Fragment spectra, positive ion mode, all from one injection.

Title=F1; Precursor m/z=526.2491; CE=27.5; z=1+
69.0343,7.5 (C4H5O+); 79.0548,5.4 (C6H7+);
81.0340,5.4 (C5H5O+); 85.0290,17.5 (C4H5O2+);
91.0548,4.9 (C7H7+); 92.0498,4.0;
93.0704,34.9 (C7H9+); 97.0289,8.0 (C5H5O2+);
107.0859,7.9 (C8H11+); 109.0292,4.2 (C6H5O2+);
119.0858,5.5 (C9H11+); 121.1014,36.3 (C9H13+);
127.0389,6.1 (C6H7O3+); 136.0392,4.3;
145.0495,6.4 (C6H9O4+); 149.0960,17.1 (C10H13O+);
154.0498,100.0 (C7H8NO3+); 167.1065,16.4 (C10H15O2+);
280.0813,16.0 (C13H14NO6+); 298.0922,6.6;
311.1488,9.8; 316.1022,21.4
$$$$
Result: Composition C22H40NO13+; not identified further.

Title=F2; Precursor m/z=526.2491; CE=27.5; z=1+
69.0341,11.1 (C4H5O+); 75.0446,7.1 (C3H7O2+);
79.0548,21.1 (C6H7+); 81.0343,13.8 (C5H5O+);
81.0706,5.8 (C6H9+); 85.0287,8.8 (C4H5O2+);
91.0547,15.4 (C7H7+); 93.0704,99.9 (C7H9+);
95.0495,4.9 (C6H7O+); 97.0288,7.5 (C5H5O2+);
105.0701,10.4 (C8H9+); 107.0859,23.5 (C8H11+);
109.0286,5.6 (C6H5O2+); 111.0807,4.0 (C7H11O+);
119.0854,12.5 (C9H11+); 121.1013,100.0 (C9H13+);
127.0391,4.5 (C6H7O3+); 131.0855,7.9 (C10H11+);
149.0960,38.6 (C10H13O+); 167.1067,32.9 (C10H15O2+);
293.1377,7.7; 311.1487,31.9
$$$$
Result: Likely formula C22H36O13 ([M+NH4]+, ion C22H40NO13+).

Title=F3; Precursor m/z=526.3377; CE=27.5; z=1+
55.0551,30.2 (C4H7+); 67.0550,58.0 (C5H7+);
79.0549,95.5 (C6H7+); 81.0342,75.9 (C5H5O+);
81.0705,74.3 (C6H9+); 83.0497,22.4 (C5H7O+);
83.0862,26.4 (C6H11+); 85.0290,25.5 (C4H5O2+);
91.0547,100.0 (C7H7+); 93.0704,78.7 (C7H9+);
95.0497,44.0 (C6H7O+); 95.0862,32.5 (C7H11+);
105.0703,63.2 (C8H9+); 107.0859,25.8 (C8H11+);
119.0856,35.2 (C9H11+); 129.0703,27.6 (C10H9+);
133.1017,16.6 (C10H13+); 147.1168,55.4 (C11H15+);
161.1329,17.3 (C12H17+); 171.1169,34.6 (C13H15+);
193.1224,32.8 (C12H17O2+); 207.1375,37.2 (C13H19O2+);
211.1330,50.8 (C12H19O3+); 267.1588,34.9 (C15H23O4+);
281.1745,86.5 (C16H25O4+); 285.1693,39.5 (C15H25O5+);
473.2893,41.7 (C28H41O6+ loss of 2 H2O + NH3); 491.3002,79.5 (C28H43O7+ loss of H2O + NH3)
$$$$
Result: Likely formula C28H44O8 ([M+NH4]+, ion C28H48NO8+).

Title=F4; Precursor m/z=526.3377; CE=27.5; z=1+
55.0552,40.2 (C4H7+); 67.0550,83.9 (C5H7+);
79.0549,92.0 (C6H7+); 81.0341,78.6 (C5H5O+);
81.0705,78.8 (C6H9+); 83.0499,31.4 (C5H7O+);
91.0548,67.7 (C7H7+); 93.0705,85.2 (C7H9+);
95.0496,54.6 (C6H7O+); 95.0859,45.3 (C7H11+);
105.0702,80.3 (C8H9+); 107.0860,30.7 (C8H11+);
109.1016,24.7 (C8H13+); 119.0856,50.3 (C9H11+);
129.0700,30.7 (C10H9+); 131.0858,34.8 (C10H11+);
133.1012,32.8 (C10H13+); 145.1014,32.3 (C11H13+);
147.1169,39.7 (C11H15+); 171.1171,25.8 (C13H15+);
193.1219,35.9 (C12H17O2+); 207.1383,30.8 (C13H19O2+);
211.1332,47.5 (C12H19O3+); 267.1588,44.8 (C15H23O4+);
281.1750,100.0 (C16H25O4+); 285.1692,32.6 (C15H25O5+);
473.2896,75.0 (C28H41O6+ loss of 2 H2O + NH3); 491.3015,82.4 (C28H43O7+ loss of H2O + NH3)
$$$$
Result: Likely formula C28H44O8 ([M+NH4]+, ion C28H48NO8+).

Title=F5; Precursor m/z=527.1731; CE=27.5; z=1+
93.0704,2.6 (C7H9+); 121.1016,2.8 (C9H13+);
153.0178,2.6 (C7H5O4+); 204.0753,5.6 (C10H13NaO3+•);
227.0527,3.4 (C8H12NaO6+); 279.1205,6.2 (C13H20NaO5+);
307.1144,5.1 (C14H20NaO6+); 441.1722,16.0 (C19H30NaO10+ loss of C3H2O3);
483.1835,55.2 (C21H32NaO11+ loss of CO2); 484.1863,2.7;
527.1729,100.0 (C22H32NaO13+ (precursor))
$$$$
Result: Likely formula C22H32O13 ([M+Na]+, ion C22H32NaO13+).

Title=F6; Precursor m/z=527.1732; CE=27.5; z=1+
204.0757,4.3; 227.0523,2.8 (C8H12NaO6+);
279.1197,4.3 (C13H20NaO5+); 307.1151,4.1 (C14H20NaO6+);
441.1725,15.7 (C19H30NaO10+ loss of C3H2O3); 483.1831,55.9 (C21H32NaO11+ loss of CO2);
527.1730,100.0 (C22H32NaO13+ (precursor))
$$$$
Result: Likely formula C22H32O13 ([M+Na]+, ion C22H32NaO13+).

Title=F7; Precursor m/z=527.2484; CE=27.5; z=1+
69.0340,7.5 (C4H5O+); 79.0547,5.1 (C6H7+);
81.0705,7.0 (C6H9+); 83.0498,7.5 (C5H7O+);
91.0547,6.3 (C7H7+); 105.0703,6.3 (C8H9+);
107.0858,18.6 (C8H11+); 109.1015,6.2 (C8H13+);
121.0283,4.4 (C7H5O2+); 121.1012,9.8 (C9H13+);
122.0727,4.6; 133.1012,100.0 (C10H13+);
135.0805,8.8 (C9H11O+); 137.0959,51.8 (C9H13O+);
139.0390,6.8 (C7H7O3+); 149.1323,10.6 (C11H17+);
153.0178,9.2 (C7H5O4+); 157.0493,4.1 (C7H9O4+);
173.1331,5.2 (C13H17+); 191.1428,46.9 (C13H19O+);
209.1537,15.9 (C13H21O2+)
$$$$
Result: Composition C26H39O11+; not identified further. Class: Fatty Acyls.

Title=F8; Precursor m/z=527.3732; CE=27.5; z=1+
55.0551,17.5 (C4H7+); 67.0550,35.4 (C5H7+);
69.0707,14.4 (C5H9+); 79.0549,24.7 (C6H7+);
81.0705,31.7 (C6H9+); 83.0862,10.1 (C6H11+);
91.0547,24.6 (C7H7+); 93.0704,24.9 (C7H9+);
95.0860,19.9 (C7H11+); 105.0703,23.3 (C8H9+);
107.0858,12.2 (C8H11+); 109.1015,10.1 (C8H13+);
117.0701,14.7 (C9H9+); 119.0858,16.7 (C9H11+);
129.0700,15.0 (C10H9+); 131.0856,23.0 (C10H11+);
133.1010,11.2 (C10H13+); 143.0856,20.7 (C11H11+);
145.1012,21.2 (C11H13+); 155.0854,13.1 (C12H11+);
157.1013,18.4 (C12H13+); 159.1170,13.8 (C12H15+);
169.1011,12.8 (C13H13+); 171.1168,15.4 (C13H15+);
183.1168,12.7 (C14H15+); 185.1323,10.7 (C14H17+);
435.3253,18.9 (C30H43O2+ loss of C3H8O3); 527.3732,100.0 (C33H51O5+ (precursor))
$$$$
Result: Composition C33H51O5+; not identified further.

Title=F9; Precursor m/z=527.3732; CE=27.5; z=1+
55.0550,14.1 (C4H7+); 67.0550,31.7 (C5H7+);
69.0706,12.0 (C5H9+); 79.0549,22.6 (C6H7+);
81.0705,25.2 (C6H9+); 91.0547,21.6 (C7H7+);
93.0704,19.8 (C7H9+); 95.0859,17.1 (C7H11+);
105.0702,21.7 (C8H9+); 107.0859,11.6 (C8H11+);
117.0701,13.8 (C9H9+); 119.0857,15.5 (C9H11+);
129.0699,13.5 (C10H9+); 131.0855,21.3 (C10H11+);
133.1012,9.6 (C10H13+); 143.0854,20.4 (C11H11+);
145.1011,18.1 (C11H13+); 155.0854,11.3 (C12H11+);
157.1011,15.7 (C12H13+); 159.1168,11.3 (C12H15+);
169.1010,14.1 (C13H13+); 171.1167,12.2 (C13H15+);
183.1166,10.3 (C14H15+); 185.1324,9.1 (C14H17+);
435.3256,18.4 (C30H43O2+ loss of C3H8O3); 453.3364,9.3 (C30H45O3+ loss of C3H6O2);
509.3618,10.3 (C33H49O4+ loss of H2O); 527.3722,100.0 (C33H51O5+ (precursor))
$$$$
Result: Composition C33H51O5+; not identified further.

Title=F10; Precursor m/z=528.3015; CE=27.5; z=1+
55.0550,9.8 (C4H7+); 57.0343,6.7 (C3H5O+);
57.0707,15.1 (C4H9+); 59.0498,4.2 (C3H7O+);
69.0343,18.7 (C4H5O+); 69.0706,61.3 (C5H9+);
71.0498,5.3 (C4H7O+); 71.0863,6.9 (C5H11+);
73.0655,9.0 (C4H9O+); 85.0290,14.5 (C4H5O2+);
87.0446,11.7 (C4H7O2+); 89.0602,34.3 (C4H9O2+);
97.0289,16.2 (C5H5O2+); 111.1171,82.1 (C8H15+);
115.0391,14.1 (C5H7O3+); 129.1274,100.0 (C8H17O+);
133.0495,14.8 (C5H9O4+); 199.1690,21.1 (C12H23O2+);
217.1796,31.9 (C12H25O3+)
$$$$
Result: Likely formula C23H42O12 ([M+NH4]+, ion C23H46NO12+).

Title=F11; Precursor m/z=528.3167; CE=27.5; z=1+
55.0551,17.8 (C4H7+); 57.0344,15.1 (C3H5O+);
67.0550,24.0 (C5H7+); 79.0549,22.7 (C6H7+);
81.0341,52.3 (C5H5O+); 81.0705,31.2 (C6H9+);
83.0497,23.3 (C5H7O+); 83.0862,21.9 (C6H11+);
85.0290,13.3 (C4H5O2+); 91.0547,28.4 (C7H7+);
93.0704,25.4 (C7H9+); 95.0496,24.6 (C6H7O+);
95.0860,13.4 (C7H11+); 105.0702,19.9 (C8H9+);
107.0859,14.6 (C8H11+); 111.0443,16.3 (C6H7O2+);
111.0808,13.4 (C7H11O+); 119.0857,16.1 (C9H11+);
121.1013,13.5 (C9H13+); 145.1010,13.3 (C11H13+);
163.1117,20.6 (C11H15O+); 193.1220,31.9 (C12H17O2+);
211.1327,45.9 (C12H19O3+); 227.1275,18.3 (C12H19O4+);
267.1590,23.5 (C15H23O4+); 283.1538,75.2 (C15H23O5+);
285.1695,31.5 (C15H25O5+); 493.2790,100.0 (C27H41O8+ loss of H2O + NH3)
$$$$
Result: Likely formula C27H42O9 ([M+NH4]+, ion C27H46NO9+).

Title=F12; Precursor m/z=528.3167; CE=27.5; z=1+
55.0551,21.8 (C4H7+); 57.0343,19.2 (C3H5O+);
67.0550,35.7 (C5H7+); 79.0548,41.5 (C6H7+);
81.0341,44.0 (C5H5O+); 81.0706,39.5 (C6H9+);
83.0862,22.4 (C6H11+); 85.0292,22.0 (C4H5O2+);
91.0548,30.3 (C7H7+); 93.0704,53.2 (C7H9+);
95.0496,24.3 (C6H7O+); 95.0861,39.1 (C7H11+);
105.0701,25.4 (C8H9+); 107.0496,13.8 (C7H7O+);
107.0859,30.8 (C8H11+); 119.0856,25.1 (C9H11+);
121.1014,19.0 (C9H13+); 135.1169,41.0 (C10H15+);
145.1012,30.9 (C11H13+); 163.1117,57.2 (C11H15O+);
193.1225,35.4 (C12H17O2+); 211.1329,61.3 (C12H19O3+);
227.1276,100.0 (C12H19O4+); 267.1584,18.9 (C15H23O4+);
283.1536,66.8 (C15H23O5+); 285.1696,91.2 (C15H25O5+);
475.2676,19.6; 493.2791,60.7 (C27H41O8+ loss of H2O + NH3)
$$$$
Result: Likely formula C27H42O9 ([M+NH4]+, ion C27H46NO9+).

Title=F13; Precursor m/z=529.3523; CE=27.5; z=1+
55.0187,21.6 (C3H3O+); 55.0551,31.1 (C4H7+);
67.0550,84.8 (C5H7+); 69.0706,48.4 (C5H9+);
79.0549,75.4 (C6H7+); 81.0341,17.5 (C5H5O+);
81.0705,75.1 (C6H9+); 83.0498,17.5 (C5H7O+);
91.0547,73.8 (C7H7+); 93.0704,76.3 (C7H9+);
95.0496,24.1 (C6H7O+); 95.0860,39.3 (C7H11+);
97.0652,38.8 (C6H9O+); 105.0702,72.0 (C8H9+);
107.0496,21.9 (C7H7O+); 107.0859,39.5 (C8H11+);
109.1014,16.0 (C8H13+); 117.0700,21.8 (C9H9+);
119.0857,40.2 (C9H11+); 131.0855,28.0 (C10H11+);
133.1011,47.4 (C10H13+); 135.1168,28.0 (C10H15+);
145.1011,27.0 (C11H13+); 147.1168,18.4 (C11H15+);
159.1171,16.7 (C12H15+); 179.1429,21.9 (C12H19O+);
275.2003,100.0 (C18H27O2+); 529.3522,56.4 (C32H49O6+ (precursor))
$$$$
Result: Composition C32H49O6+; not identified further.

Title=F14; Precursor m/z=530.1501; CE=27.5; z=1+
81.0341,8.6 (C5H5O+); 85.0289,4.0 (C4H5O2+);
97.0289,6.8 (C5H5O2+); 97.1015,4.0 (C7H13+);
109.0285,6.8 (C6H5O2+); 127.0392,9.4 (C6H7O3+);
143.0338,4.1 (C6H7O4+); 147.0443,5.5 (C9H7O2+);
153.0181,100.0 (C7H5O4+); 171.0286,14.0 (C7H7O5+);
297.0605,13.4 (C13H13O8+); 315.0707,9.0 (C13H15O9+)
$$$$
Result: Likely formula C22H24O14 ([M+NH4]+, ion C22H28NO14+).

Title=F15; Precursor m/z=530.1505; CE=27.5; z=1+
81.0342,8.7 (C5H5O+); 97.0289,7.1 (C5H5O2+);
109.0287,6.2 (C6H5O2+); 127.0393,5.9 (C6H7O3+);
143.0341,4.4 (C6H7O4+); 153.0182,100.0 (C7H5O4+);
171.0287,11.2 (C7H7O5+); 297.0604,9.5 (C13H13O8+);
315.0712,9.7 (C13H15O9+)
$$$$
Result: Likely formula C22H24O14 ([M+NH4]+, ion C22H28NO14+).

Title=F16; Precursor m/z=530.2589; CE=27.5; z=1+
69.0342,4.8 (C4H5O+); 79.0550,9.7 (C6H7+);
91.0547,6.7 (C7H7+); 93.0704,38.2 (C7H9+);
95.0496,4.1 (C6H7O+); 107.0859,5.8 (C8H11+);
119.0857,4.3 (C9H11+); 121.1012,41.7 (C9H13+);
123.0444,5.2 (C7H7O2+); 149.0962,4.5 (C10H13O+);
167.0702,100.0 (C9H11O3+); 167.1063,11.3 (C10H15O2+);
311.1481,4.6 (C16H23O6+)
$$$$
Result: Likely formula C25H36O11 ([M+NH4]+, ion C25H40NO11+).

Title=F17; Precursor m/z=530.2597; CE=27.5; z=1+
55.0550,11.0 (C4H7+); 67.0550,25.0 (C5H7+);
69.0343,15.5 (C4H5O+); 69.0706,12.9 (C5H9+);
79.0549,13.5 (C6H7+); 81.0341,42.2 (C5H5O+);
81.0705,87.2 (C6H9+); 83.0860,11.2 (C6H11+);
85.0290,11.3 (C4H5O2+); 91.0547,25.9 (C7H7+);
93.0704,15.6 (C7H9+); 95.0860,16.8 (C7H11+);
97.0290,12.4 (C5H5O2+); 105.0702,40.1 (C8H9+);
107.0860,15.2 (C8H11+); 109.0287,29.7 (C6H5O2+);
119.0857,32.7 (C9H11+); 121.1013,30.1 (C9H13+);
123.1171,36.9 (C9H15+); 127.0390,25.3 (C6H7O3+);
147.1168,100.0 (C11H15+); 165.1275,78.5 (C11H17O+);
183.1379,22.3 (C11H19O2+); 193.1221,17.4 (C12H17O2+);
211.1331,10.9 (C12H19O3+); 229.1433,77.5 (C12H21O4+);
337.1641,32.7 (C18H25O6+); 355.1750,29.7 (C18H27O7+)
$$$$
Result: Likely formula C25H36O11 ([M+NH4]+, ion C25H40NO11+).

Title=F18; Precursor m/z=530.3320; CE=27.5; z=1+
55.0550,19.1 (C4H7+); 57.0343,20.8 (C3H5O+);
67.0549,25.1 (C5H7+); 79.0549,28.5 (C6H7+);
81.0341,75.3 (C5H5O+); 81.0705,30.7 (C6H9+);
83.0497,23.8 (C5H7O+); 83.0861,25.3 (C6H11+);
85.0289,26.6 (C4H5O2+); 91.0547,43.8 (C7H7+);
93.0704,18.2 (C7H9+); 95.0495,27.1 (C6H7O+);
95.0860,12.5 (C7H11+); 105.0701,28.9 (C8H9+);
111.0806,12.4 (C7H11O+); 119.0857,23.4 (C9H11+);
129.0698,15.6 (C10H9+); 131.0856,13.3 (C10H11+);
133.1010,15.6 (C10H13+); 147.1167,19.9 (C11H15+);
157.1011,15.6 (C12H13+); 175.1117,21.7 (C12H15O+);
193.1220,71.7 (C12H17O2+); 211.1326,100.0 (C12H19O3+);
267.1584,27.7 (C15H23O4+); 285.1693,84.2 (C15H25O5+);
477.2845,12.2 (C27H41O7+ loss of 2 H2O + NH3); 495.2943,27.0 (C27H43O8+ loss of H2O + NH3)
$$$$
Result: Likely formula C27H44O9 ([M+NH4]+, ion C27H48NO9+).

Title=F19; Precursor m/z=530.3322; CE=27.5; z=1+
55.0551,24.4 (C4H7+); 57.0342,19.2 (C3H5O+);
67.0550,24.6 (C5H7+); 79.0548,33.7 (C6H7+);
81.0341,90.2 (C5H5O+); 81.0706,38.6 (C6H9+);
83.0498,24.2 (C5H7O+); 83.0862,36.3 (C6H11+);
85.0289,22.0 (C4H5O2+); 91.0547,47.5 (C7H7+);
93.0703,30.9 (C7H9+); 95.0496,49.7 (C6H7O+);
95.0865,19.0 (C7H11+); 105.0701,36.0 (C8H9+);
107.0856,12.6 (C8H11+); 109.0647,15.1 (C7H9O+);
119.0857,33.2 (C9H11+); 129.0699,18.0 (C10H9+);
133.1013,17.1 (C10H13+); 147.1165,24.8 (C11H15+);
157.1006,16.6 (C12H13+); 175.1122,18.8 (C12H15O+);
193.1225,57.4 (C12H17O2+); 211.1325,100.0 (C12H19O3+);
267.1588,25.2 (C15H23O4+); 285.1695,92.1 (C15H25O5+);
459.2733,16.7 (C27H39O6+ loss of H9NO3); 495.2943,55.9 (C27H43O8+ loss of H2O + NH3)
$$$$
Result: Likely formula C27H44O9 ([M+NH4]+, ion C27H48NO9+).

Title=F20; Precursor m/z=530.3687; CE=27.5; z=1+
55.0550,14.3 (C4H7+); 57.0344,9.7 (C3H5O+);
67.0550,73.5 (C5H7+); 69.0706,18.4 (C5H9+);
71.0498,22.1 (C4H7O+); 79.0548,26.3 (C6H7+);
81.0705,100.0 (C6H9+); 83.0861,10.8 (C6H11+);
85.0652,8.3 (C5H9O+); 91.0548,19.8 (C7H7+);
93.0704,42.3 (C7H9+); 95.0860,14.9 (C7H11+);
97.0653,11.7 (C6H9O+); 105.0702,9.1 (C8H9+);
107.0858,21.6 (C8H11+); 109.1013,8.8 (C8H13+);
121.1014,13.7 (C9H13+); 123.1167,11.4 (C9H15+);
133.1009,13.3 (C10H13+); 149.1323,22.0 (C11H17+);
159.1165,9.3 (C12H15+); 195.1378,10.4 (C12H19O2+);
269.1744,31.7 (C15H25O4+); 301.2004,16.7 (C16H29O5+);
437.2896,70.9 (C25H41O6+ loss of C3H11NO2); 451.3067,13.9 (C26H43O6+ loss of C2H9NO2);
463.3045,55.6 (C27H43O6+ loss of CH9NO2); 495.3317,26.2 (C28H47O7+ loss of H2O + NH3)
$$$$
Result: Likely formula C28H48O8 ([M+NH4]+, ion C28H52NO8+).

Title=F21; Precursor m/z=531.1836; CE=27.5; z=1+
93.0704,1.9 (C7H9+); 121.1014,1.9 (C9H13+);
167.0700,3.2 (C9H11O3+); 168.0742,1.7;
185.0571,2.2 (C10H10NaO2+); 219.0627,39.8 (C10H12NaO4+);
335.1090,4.8; 531.1836,100.0 (C25H32NaO11+ (precursor))
$$$$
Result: Likely formula C25H32O11 ([M+Na]+, ion C25H32NaO11+).

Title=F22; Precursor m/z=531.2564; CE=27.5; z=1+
55.0551,1.5 (C4H7+); 57.0343,1.1 (C3H5O+);
67.0551,2.7 (C5H7+); 69.0705,0.8 (C5H9+);
79.0548,2.3 (C6H7+); 81.0341,1.2 (C5H5O+);
81.0705,2.6 (C6H9+); 83.0497,1.4 (C5H7O+);
83.0863,1.0 (C6H11+); 91.0547,2.8 (C7H7+);
93.0705,3.2 (C7H9+); 95.0498,0.7 (C6H7O+);
95.0860,1.3 (C7H11+); 105.0703,1.6 (C8H9+);
107.0498,1.0 (C7H7O+); 107.0856,0.9 (C8H11+);
109.1017,1.1 (C8H13+); 119.0856,1.5 (C9H11+);
123.0809,1.0 (C8H11O+); 131.0858,0.8 (C10H11+);
135.1169,1.5 (C10H15+); 145.1014,1.5 (C11H13+);
163.1120,2.3 (C11H15O+); 249.1097,8.4 (C12H18NaO4+);
283.1536,2.1 (C15H23O5+); 305.1358,10.8 (C15H22NaO5+);
438.2580,0.8; 531.2559,100.0 (C27H40NaO9+ (precursor))
$$$$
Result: Likely formula C27H40O9 ([M+Na]+, ion C27H40NaO9+).

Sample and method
Study organism: Stachyurus yunnanensis
Acquired on: Q Exactive
Dataset: Reference metabolome of Stachyurus yunnanensis, several tissues, redundant spectra removed
